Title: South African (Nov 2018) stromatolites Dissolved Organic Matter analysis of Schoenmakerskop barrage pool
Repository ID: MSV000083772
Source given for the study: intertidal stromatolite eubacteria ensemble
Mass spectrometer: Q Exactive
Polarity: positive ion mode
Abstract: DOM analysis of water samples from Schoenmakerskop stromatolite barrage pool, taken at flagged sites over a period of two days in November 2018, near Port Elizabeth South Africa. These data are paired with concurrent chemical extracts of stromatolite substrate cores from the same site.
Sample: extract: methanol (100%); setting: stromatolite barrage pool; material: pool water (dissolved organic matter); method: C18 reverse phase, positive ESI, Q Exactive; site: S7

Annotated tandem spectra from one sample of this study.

{"spectrum": 1, "parentMz": 386.2749, "rtS": 324, "precursorCharge": "1+", "mz_values": [87.0805,89.0597,93.0699,95.0490,97.0648,99.0440,101.0597,103.0753,107.0854,109.0647,109.1012,119.0855,121.0647,123.0805,127.0754,129.0546,131.1065,133.0858,135.0804,149.0960,159.1016,161.0809,165.0910,175.1329,177.1123,191.1277,287.1282,305.1385,323.1494,333.1329,333.1704,351.1437,351.1811,368.1511,369.1562,369.2489], "intensity_values": [19,100,7,11,8,8,11,31,8,10,6,6,7,7,8,6,33,46,6,7,6,25,7,14,14,9,6,10,12,10,10,16,10,7,7,22], "ion": ["C5H11O+","C4H9O2+","C7H9+","C6H7O+","C6H9O+","C5H7O2+","C5H9O2+","C5H11O2+","C8H11+","C7H9O+","C8H13+","C9H11+","C8H9O+","","C7H11O2+","C6H9O3+","C7H15O2+","","","C10H13O+","C8H15O3+","C7H13O4+","C10H13O2+","C9H19O3+","C8H17O4+","C9H19O4+","","","","","","","","","","C17H37O8+ loss of NH3"]}
Annotation: Ion C17H40NO8+, likely [M+NH4]+ of C17H36O8; structure open.

{"spectrum": 2, "parentMz": 345.1082, "rtS": 325, "precursorCharge": "1+", "mz_values": [81.0700,83.0494,86.0964,93.0699,95.0490,95.0855,97.0647,105.0697,107.0855,109.0647,109.1012,119.0853,121.0650,121.1009,123.0804,125.0963,135.0803,137.0964,145.1014,147.0804,157.1011,161.0964,173.0955,215.0821,243.0772,255.9247,271.1079,283.1075,285.0872,299.1023,299.1671,317.1124,327.0943,327.1293,327.1656,345.1068], "intensity_values": [11,9,9,12,12,12,11,9,15,16,11,11,11,11,12,12,9,9,10,10,9,11,10,51,31,10,55,25,9,100,9,23,13,18,16,71], "ion": ["C6H9+","C5H7O+","","C7H9+","C6H7O+","C7H11+","C6H9O+","C8H9+","C8H11+","C7H9O+","","C9H11+","C8H9O+","","","","","C9H13O+","","C10H11O+","C12H13+","C11H13O+","C12H13O+","C12H11N2O2+","C13H11N2O3+","","C15H15N2O3+ loss of C2H2O3","C16H15N2O3+ loss of CH2O3","C15H13N2O4+ loss of C2H4O2","C16H15N2O4+ loss of CH2O2","","C16H17N2O5+ loss of CO","","","","C17H17N2O6+ (precursor)"]}
Annotation: The ion is C17H17N2O6+.

{"spectrum": 3, "parentMz": 349.2122, "rtS": 325, "precursorCharge": "1+", "mz_values": [142.0862,147.0915,219.1163,281.1495,331.1638,349.2120], "intensity_values": [5,30,3,100,2,75], "ion": ["C7H12NO2+","C9H11N2+","","C14H21N2O4+ loss of C5H8","","C19H29N2O4+ (precursor)"]}
Annotation: The ion is C19H29N2O4+.

{"spectrum": 4, "parentMz": 333.1809, "rtS": 325, "precursorCharge": "1+", "mz_values": [81.0699,95.0493,101.0597,105.0699,107.0855,109.0647,109.1011,111.0440,119.0856,123.0804,133.1007,137.0233,145.1010,153.0546,163.1117,187.1247,215.1182,217.0845,227.1198,229.0850,231.1005,233.1289,247.1084,255.1122,259.0978,269.1266,272.1154,273.1219,273.1500,283.1442,287.1386,301.1187,301.1550,315.1317,315.1692,333.1807], "intensity_values": [2,2,9,2,3,2,2,5,2,2,2,2,2,7,4,3,30,3,7,2,5,10,2,4,3,4,6,3,2,5,11,4,12,6,16,100], "ion": ["C6H9+","C6H7O+","C5H9O2+","C8H9+","C8H11+","C7H9O+","C8H13+","C6H7O2+","C9H11+","","","C7H5O3+","","C8H9O3+","C11H15O+","","C13H15N2O+","","","C14H13O3+","","C13H17N2O2+","C13H15N2O3+ loss of C5H10O","C15H15N2O2+ loss of C3H10O2","","","C15H16N2O3+•","","","C17H19N2O2+ loss of CH6O2","C16H19N2O3+ loss of C2H6O","","C17H21N2O3+ loss of CH4O","","C18H23N2O3+ loss of H2O","C18H25N2O4+ (precursor)"]}
Annotation: Formula only (level 4): C18H24N2O4, [M+H]+.

{"spectrum": 5, "parentMz": 223.2170, "rtS": 326, "precursorCharge": "1+", "mz_values": [83.0492,83.0856,85.0761,93.0698,95.0490,95.0854,97.0284,99.0440,105.0698,107.0854,119.0855,121.0647,121.1011,123.0803,125.0596,125.0960,135.0804,135.1167,137.0960,145.1012,147.0803,149.0961,153.1270,153.1385,154.1463,155.1542,159.1168,163.0751,163.1116,165.0909,167.0700,177.0906,177.1270,181.1221,205.1220,223.2168], "intensity_values": [6,26,92,7,5,7,14,5,6,58,14,5,11,9,7,36,7,10,7,10,9,7,6,7,100,8,15,6,30,9,7,9,9,23,18,17], "ion": ["","C6H11+","C4H9N2+","C7H9+","","C7H11+","","","C8H9+","C8H11+","C9H11+","","","","","","","C10H15+ loss of C4H12N2","","","","","","C9H17N2+ loss of C5H10","","C9H19N2+ loss of C5H8","","","","","","","","","","C14H27N2+ (precursor)"]}
Annotation: The ion is C14H27N2+.

{"spectrum": 6, "parentMz": 253.1436, "rtS": 326, "precursorCharge": "1+", "mz_values": [81.0700,93.0699,95.0491,95.0855,97.0648,99.0440,105.0698,107.0855,109.0648,109.1012,119.0854,121.1011,123.0803,133.1010,135.0803,137.0959,147.0804,147.1167,149.0959,151.0753,153.0909,157.1012,161.0960,165.0909,171.1167,175.1116,179.1065,189.1272,193.1220,207.1013,207.1380,217.1226,217.1583,235.1325,235.1680,253.1431], "intensity_values": [15,22,18,23,18,31,23,24,20,21,29,16,18,29,15,21,17,26,15,27,15,16,22,14,17,27,16,34,18,15,22,30,24,45,22,100], "ion": ["C6H9+","C7H9+","C6H7O+","C7H11+","C6H9O+","C5H7O2+","C8H9+","C8H11+","C7H9O+","C8H13+","C9H11+","","","","","C9H13O+","C10H11O+","C11H15+","C10H13O+","C9H11O2+","C9H13O2+","","C11H13O+ loss of C3H8O3","C10H13O2+ loss of C4H8O2","C13H15+ loss of CH6O4","C12H15O+ loss of C2H6O3","C11H15O2+ loss of C3H6O2","C13H17O+ loss of CH2O2 + H2O","C12H17O2+ loss of C2H4O2","C12H15O3+ loss of C2H6O","C13H19O2+ loss of CH2O2","C14H17O2+ loss of 2 H2O","","C14H19O3+ loss of H2O","","C14H21O4+ (precursor)"]}
Annotation: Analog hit: artemisinin | CC1CCC2C(C)C(=O)OC3OC4(C)CCC1C32OO4 | [M+H-H2O]+ | delta -12.0000 | -C. Ion formula C14H21O4+. The link is tentative.

{"spectrum": 7, "parentMz": 361.1394, "rtS": 327, "precursorCharge": "1+", "mz_values": [107.0868,109.0662,119.0854,135.0804,148.0752,149.0961,152.0703,164.0706,178.0861,185.1077,199.0877,199.1234,200.0941,213.1026,214.1085,227.1185,228.0888,241.0984,255.1129,255.1356,271.1073,271.1422,273.1233,279.1111,283.1075,287.1384,289.2635,297.1217,301.1181,315.1325,325.1144,329.1112,329.1494,333.1442,343.1266,361.1368], "intensity_values": [2,1,1,1,1,1,2,1,9,5,1,8,8,7,2,13,3,5,42,2,4,2,100,1,41,2,3,5,52,12,3,3,1,20,15,42], "ion": ["","","","","","","","","C10H12NO2+","C12H13N2+","","C13H15N2+","","C13H13N2O+","","C14H15N2O+","","","C15H15N2O2+","","","","C15H17N2O3+ loss of C3H4O3","","C16H15N2O3+ loss of C2H6O3","","","","C16H17N2O4+ loss of C2H4O2","","","","","C17H21N2O5+ loss of CO","","C18H21N2O6+ (precursor)"]}
Annotation: Ion C18H21N2O6+, likely [M+H]+ of C18H20N2O6; structure open.
Ranked candidates for C18H20N2O6 [M+H]+: 9% CC1=C(CCC(=O)O)C(=Cc2[nH]c(C=O)c(C)c2CCC(=O)O)NC1=O (in silico); 3% Cc1c(-c2[nH]c(C=O)c(CCC(=O)O)c2C)[nH]c(C=O)c1CCC(=O)O (in silico); 3% Cc1c(C=O)[nH]c(-c2[nH]c(C=O)c(C)c2CCC(=O)O)c1CCC(=O)O (in silico); 85% something else

{"spectrum": 8, "parentMz": 246.1701, "rtS": 328, "precursorCharge": "1+", "mz_values": [98.0600,99.0440,99.0804,112.0757,113.0596,116.0705,117.0546,130.0862,131.0702,148.0967,168.1381,186.1494,196.1331,211.1327,214.0497,214.1436,228.1594,229.1430,246.1698], "intensity_values": [55,33,10,1,5,70,2,49,14,49,1,1,42,1,1,57,100,2,10], "ion": ["C5H8NO+","C5H7O2+","C6H11O+","","C6H9O2+","C5H10NO2+","","C6H12NO2+","C6H11O3+","C6H14NO3+ loss of C6H10O","","","C11H18NO2+ loss of CH6O2","","","C11H20NO3+ loss of CH4O","C12H22NO3+ loss of H2O","","C12H24NO4+ (precursor)"]}
Annotation: The ion is C12H24NO4+.
